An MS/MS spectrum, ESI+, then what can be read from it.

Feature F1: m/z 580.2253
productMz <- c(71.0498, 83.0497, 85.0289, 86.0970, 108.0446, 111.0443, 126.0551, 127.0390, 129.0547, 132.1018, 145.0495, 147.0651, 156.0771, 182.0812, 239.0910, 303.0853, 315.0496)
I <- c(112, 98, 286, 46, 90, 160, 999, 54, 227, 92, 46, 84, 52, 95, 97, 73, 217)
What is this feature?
Ion C24H38NO15+, likely [M+H]+ of C24H37NO15; structure open. Likely class: Organooxygen compounds. Retention time: 115 s.
Peak formulas, by exact mass: 315.0496 C16H11O7+; 239.0910 C12H15O5+; 182.0812 C9H12NO3+; 147.0651 C6H11O4+; 145.0495 C6H9O4+; 132.1018 C6H14NO2+; 129.0547 C6H9O3+; 127.0390 C6H7O3+; 126.0551 C6H8NO2+; 111.0443 C6H7O2+; 108.0446 C6H6NO+; 86.0970 C5H12N+; 85.0289 C4H5O2+; 83.0497 C5H7O+; 71.0498 C4H7O+

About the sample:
Organism or sample type: Styphnolobium japonicum
Instrument: Orbitrap Fusion
This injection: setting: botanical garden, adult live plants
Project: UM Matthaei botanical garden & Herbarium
Tags: Plant peptides
Accession: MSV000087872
